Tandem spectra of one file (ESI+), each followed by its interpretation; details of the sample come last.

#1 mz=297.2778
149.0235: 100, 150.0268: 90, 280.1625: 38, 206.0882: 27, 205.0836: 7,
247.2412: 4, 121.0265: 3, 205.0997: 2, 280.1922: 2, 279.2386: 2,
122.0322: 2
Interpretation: No confident match or formula. RT 293 s.

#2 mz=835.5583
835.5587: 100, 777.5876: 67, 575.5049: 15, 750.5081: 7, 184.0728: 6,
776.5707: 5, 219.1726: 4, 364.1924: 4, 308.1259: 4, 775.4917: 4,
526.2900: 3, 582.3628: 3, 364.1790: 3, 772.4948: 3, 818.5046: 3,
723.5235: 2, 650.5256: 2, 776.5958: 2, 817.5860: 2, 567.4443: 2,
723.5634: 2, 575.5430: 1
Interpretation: No confident match or formula. RT 315 s.

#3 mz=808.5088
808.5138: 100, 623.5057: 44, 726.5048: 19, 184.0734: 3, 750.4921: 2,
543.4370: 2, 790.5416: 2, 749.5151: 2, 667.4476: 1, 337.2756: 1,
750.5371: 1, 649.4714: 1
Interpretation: Ion C44H75NO10P+, likely [M+H]+ of C44H74NO10P; structure open. Class: Glycerophospholipids. (p = 0.96). RT 320 s.
Peaks:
- m/z 184.0734 C5H15NO4P+
- m/z 623.5057 C41H67O4+ loss of C3H8NO6P
- m/z 726.5048 C40H73NO8P+ loss of C4H2O2
- m/z 808.5138 C44H75NO10P+ (precursor)

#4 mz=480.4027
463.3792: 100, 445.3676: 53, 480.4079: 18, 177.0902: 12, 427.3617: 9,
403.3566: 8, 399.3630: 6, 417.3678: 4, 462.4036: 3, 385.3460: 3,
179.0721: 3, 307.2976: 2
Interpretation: Ion C29H54NO4+, likely [M+NH4]+ of C29H50O4; structure open. (p = 0.99). RT 329 s.
Possible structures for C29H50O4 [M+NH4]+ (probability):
- CC1=C(CCC(C)(O)CCCC(C)CCCC(C)CCCC(C)C)C(=O)C2(C)OC2(C)C1=O 0.16
- Alpha-Tocospiro A, CC(=O)C1(O)C(C)=C(C)C(=O)C12CCC(C)(CCCC(C)CCCC(C)CCCC(C)C)O2 0.15
- CC1=C(C)C(=O)C2(CCC(C)(O)CCCC(C)CCCC(C)CCCC(C)C)OC2(C)C1=O 0.10
- CC1=C2CCC(C)(CCCC(C)CCCC(C)CCCC(C)C)OC23OC3(C)C(C)(O)C1=O 0.07
- CC(=O)C12OC(C)(CCCC(C)CCCC(C)CCCC(C)C)CCC1(O)C(=O)C(C)=C2C 0.05
- not listed 0.47
Peaks:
- m/z 177.0902 C11H13O2+
- m/z 399.3630 C28H47O+ loss of CH7NO3
- m/z 403.3566 C27H47O2+ loss of C2H7NO2
- m/z 445.3676 C29H49O3+ loss of H2O + NH3
- m/z 463.3792 C29H51O4+ loss of NH3
- m/z 480.4079 C29H54NO4+ (precursor)

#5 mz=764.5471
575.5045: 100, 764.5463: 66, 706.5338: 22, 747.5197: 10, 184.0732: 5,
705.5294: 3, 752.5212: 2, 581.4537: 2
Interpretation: Level 3: PG 34:2 | C40H75O10P | [M+NH4]+. Only the total of carbons and double bonds is known. RT 330 s.
Peaks:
- m/z 575.5045 C37H67O4+ loss of C3H12NO6P
- m/z 747.5197 C40H76O10P+ loss of NH3
- m/z 764.5463 C40H79NO10P+ (precursor)

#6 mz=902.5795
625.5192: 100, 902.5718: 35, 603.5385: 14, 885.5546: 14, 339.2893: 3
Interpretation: PI 38:5, C47H81O13P, [M+NH4]+; phosphatidylinositol by its class-specific fragments. RT 331 s.

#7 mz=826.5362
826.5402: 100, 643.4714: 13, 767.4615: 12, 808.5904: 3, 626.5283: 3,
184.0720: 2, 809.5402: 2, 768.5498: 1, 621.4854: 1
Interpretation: Ion C46H78NNaO8P+, likely [M+Na]+ of C46H78NO8P; structure open. Class: Glycerophospholipids. (p = 0.98). RT 335 s.
Peaks:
- m/z 184.0720 C9H12O4+•
- m/z 767.4615 C43H69NaO8P+ loss of C3H9N
- m/z 826.5402 C46H78NNaO8P+ (precursor)

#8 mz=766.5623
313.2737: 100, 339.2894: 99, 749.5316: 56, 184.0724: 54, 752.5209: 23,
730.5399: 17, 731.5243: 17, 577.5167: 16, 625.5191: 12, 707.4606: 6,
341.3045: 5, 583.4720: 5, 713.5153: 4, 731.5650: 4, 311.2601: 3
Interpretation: The ion is C40H81NO10P+. Class: Glycerophospholipids. (p = 0.90). RT 337 s.
Peaks:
- m/z 184.0724 C5H15NO4P+
- m/z 313.2737 C19H37O3+
- m/z 339.2894 C21H39O3+
- m/z 341.3045 C21H41O3+
- m/z 577.5167 C37H69O4+ loss of C3H12NO6P
- m/z 625.5191 C34H74O7P+ loss of C6H7NO3
- m/z 713.5153 C40H74O8P+ loss of 2 H2O + NH3
- m/z 730.5399 C40H77NO8P+ loss of 2 H2O
- m/z 731.5243 C40H76O9P+ loss of H2O + NH3
- m/z 749.5316 C40H78O10P+ loss of NH3

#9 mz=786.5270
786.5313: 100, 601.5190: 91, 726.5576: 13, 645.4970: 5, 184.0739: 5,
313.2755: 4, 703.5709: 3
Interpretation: Fragments are those of a phosphatidylserine. Mass fits PS 36:3, C42H76NO10P, as [M+H]+. RT 348 s.
Peaks:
- m/z 313.2755 C19H37O3+
- m/z 601.5190 C39H69O4+ loss of C3H8NO6P
- m/z 786.5313 C42H77NO10P+ (precursor)

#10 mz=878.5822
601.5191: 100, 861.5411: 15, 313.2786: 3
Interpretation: Ion C45H85NO13P+, likely [M+NH4]+ of C45H81O13P; structure open. Class: Glycerophospholipids. (p = 1.00). RT 348 s.
Peaks:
- m/z 601.5191 C39H69O4+

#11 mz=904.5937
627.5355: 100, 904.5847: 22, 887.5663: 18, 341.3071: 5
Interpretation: phosphatidylinositol; PI 38:4; C47H83O13P; [M+NH4]+. RT 356 s.
Peaks:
- m/z 627.5355 C41H71O4+
- m/z 887.5663 C47H84O13P+ loss of NH3
- m/z 904.5847 C47H87NO13P+ (precursor)

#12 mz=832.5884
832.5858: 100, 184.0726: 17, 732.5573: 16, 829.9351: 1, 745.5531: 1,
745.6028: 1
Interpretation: phosphatidylcholine; PC 40:7; C48H82NO8P; [M+H]+. Sum composition; the individual chains are not resolved. RT 361 s.
Peaks:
- m/z 184.0726 C5H15NO4P+
- m/z 745.5531 C45H78O6P+ loss of C3H5NO2
- m/z 832.5858 C48H83NO8P+ (precursor)

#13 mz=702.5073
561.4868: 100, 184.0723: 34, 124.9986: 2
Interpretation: The ion is C38H73NO8P+. Class: Glycerophospholipids. (p = 0.99). RT 362 s.
Peaks:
- m/z 184.0723 C5H15NO4P+
- m/z 561.4868 C36H65O4+ loss of C2H8NO4P

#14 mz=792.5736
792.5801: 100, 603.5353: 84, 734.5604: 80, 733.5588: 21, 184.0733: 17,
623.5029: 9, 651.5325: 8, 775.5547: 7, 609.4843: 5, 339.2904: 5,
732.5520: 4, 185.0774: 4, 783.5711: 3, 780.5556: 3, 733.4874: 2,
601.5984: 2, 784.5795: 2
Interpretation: The ion is C42H83NO10P+. Class: Glycerophospholipids. (p = 0.97). RT 368 s.
Peaks:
- m/z 184.0733 C5H15NO4P+
- m/z 339.2904 C21H39O3+
- m/z 603.5353 C39H71O4+ loss of C3H12NO6P
- m/z 609.4843 C33H70O7P+ loss of C9H13NO3
- m/z 651.5325 C36H76O7P+ loss of C6H7NO3
- m/z 732.5520 C40H79NO8P+ loss of C2H4O2
- m/z 792.5801 C42H83NO10P+ (precursor)

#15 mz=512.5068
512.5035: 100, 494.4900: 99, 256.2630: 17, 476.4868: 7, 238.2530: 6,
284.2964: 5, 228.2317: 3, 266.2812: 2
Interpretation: Lipid Cer 32:0;O2 (C32H65NO3, [M+H]+), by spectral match. Only the total of carbons and double bonds is known. Compound class: ceramide. RT 387 s.
Peaks:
- m/z 228.2317 C14H30NO+
- m/z 238.2530 C16H32N+
- m/z 256.2630 C16H34NO+
- m/z 284.2964 C18H38NO+
- m/z 512.5035 C32H66NO3+ (precursor)

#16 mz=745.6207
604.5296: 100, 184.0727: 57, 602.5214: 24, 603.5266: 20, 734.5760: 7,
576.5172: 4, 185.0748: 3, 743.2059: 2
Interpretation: Lipid: SM 37:1;O2 (C42H85N2O6P, [M+H]+). Only the total of carbons and double bonds is known. RT 388 s.
Peaks:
- m/z 184.0727 C5H15NO4P+

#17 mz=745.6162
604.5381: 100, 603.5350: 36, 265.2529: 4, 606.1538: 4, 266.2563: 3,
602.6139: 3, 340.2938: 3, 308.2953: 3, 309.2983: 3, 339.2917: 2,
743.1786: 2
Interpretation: No confident match or formula. RT 413 s.

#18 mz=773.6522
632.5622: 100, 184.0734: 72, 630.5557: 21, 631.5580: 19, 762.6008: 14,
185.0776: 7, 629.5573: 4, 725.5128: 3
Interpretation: [M+H]+ of SM 39:1;O2, C44H89N2O6P (rule-based lipid annotation). Sum composition; the individual chains are not resolved. RT 427 s.
Peaks:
- m/z 184.0734 C5H15NO4P+
- m/z 630.5557 C37H77NO4P+ loss of C7H13NO2

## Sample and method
Organism: Homo sapiens
Study design: Lipidomics of HuH-7_Lok liver cells with stable overexpression of NAFLD-associated genes (TM6SF2 wild type and E167K variant) or antisense knockdown, grown in delipidated serum medium and loaded with oleic acid. The design compares variant and wild-type overexpression with vector controls, and knockdown with scrambled controls.
Genotype: TM6SF2 E167K overexpression
Treatment: BSA-oleic acid
Method: positive mode QTOF
Strain: HuH-7_Lok
Medium: delipidated serum DMEM
Dose: 200 uM
Material: cells
Time: 24 hours
Dataset: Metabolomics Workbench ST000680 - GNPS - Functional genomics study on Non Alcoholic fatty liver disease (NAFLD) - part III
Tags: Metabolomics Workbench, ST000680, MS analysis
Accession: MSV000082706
